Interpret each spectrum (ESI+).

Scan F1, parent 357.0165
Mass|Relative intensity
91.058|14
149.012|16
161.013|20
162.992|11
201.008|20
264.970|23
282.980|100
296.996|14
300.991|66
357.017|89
Unassigned. Observed at 6.4 min.

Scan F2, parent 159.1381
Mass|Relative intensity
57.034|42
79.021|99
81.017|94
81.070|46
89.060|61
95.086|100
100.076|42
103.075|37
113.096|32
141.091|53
Ion C9H19O2+, likely [M+H]+ of C9H18O2; structure open. (p = 0.93). Observed at 6.2 min.
Peak assignments: 113.096 = C7H13O+ (C2H6O lost); 103.075 = C5H11O2+ (C4H8 lost); 95.086 = C7H11+ (C2H8O2 lost); 81.070 = C6H9+ (C3H10O2 lost); 57.034 = C3H5O+

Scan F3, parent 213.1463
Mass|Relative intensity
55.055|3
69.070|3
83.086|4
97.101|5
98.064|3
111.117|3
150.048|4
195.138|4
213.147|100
Ion C10H22NaO3+, likely [M+Na]+ of C10H22O3; structure open. Likely class: Organooxygen compounds. This ion alone may not settle the call. (p = 0.90). Observed at 5.1 min.
Peak assignments: 213.147 = C10H22NaO3+ precursor; 111.117 = C8H15+; 97.101 = C7H13+; 83.086 = C6H11+; 69.070 = C5H9+; 55.055 = C4H7+

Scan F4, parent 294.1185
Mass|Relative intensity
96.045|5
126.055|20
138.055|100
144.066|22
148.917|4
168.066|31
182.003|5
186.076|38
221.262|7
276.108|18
N-Acetylmuramic Acid, C11H19NO8, [M+H]+, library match (level 2). SMILES CC(=O)NC1C(O)OC(CO)C(O)C1OC(C)C(=O)O No standard was run, so an isomer is possible. (Organic oxygen compounds > Organooxygen compounds). Observed at 6.5 min.
Peak assignments: 276.108 = C11H18NO7+ (H2O lost); 186.076 = C8H12NO4+; 168.066 = C8H10NO3+; 144.066 = C6H10NO3+; 138.055 = C7H8NO2+; 126.055 = C6H8NO2+; 96.045 = C5H6NO+

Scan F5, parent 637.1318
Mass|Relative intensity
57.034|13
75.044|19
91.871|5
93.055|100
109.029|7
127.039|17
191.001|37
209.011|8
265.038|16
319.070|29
Ion formula C18H37O20S2+; adduct and structure open. Likely class: Glycerolipids. (p = 0.98). Observed at 6.5 min.
Ranked candidates for C9H18O10S [2M+H]+: 0.30 O=S(=O)(O)CC1OC(OCC(O)CO)C(O)C(O)C1O; 0.13 O=S(=O)(O)CC1OC(OC(CO)CO)C(O)C(O)C1O; 0.57 other
Peak assignments: 319.070 = C9H19O10S+; 265.038 = C9H13O7S+; 209.011 = C6H9O6S+; 191.001 = C6H7O5S+; 127.039 = C6H7O3+; 109.029 = C6H5O2+; 93.055 = C3H9O3+; 75.044 = C3H7O2+; 57.034 = C3H5O+

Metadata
Source given for the study: environmental samples
Preparation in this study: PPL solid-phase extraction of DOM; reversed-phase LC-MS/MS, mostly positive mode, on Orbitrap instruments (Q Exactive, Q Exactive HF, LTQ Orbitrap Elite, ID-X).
Method: laboratory 24
Material: algae extract
Extract: PPL solid-phase extraction
Title: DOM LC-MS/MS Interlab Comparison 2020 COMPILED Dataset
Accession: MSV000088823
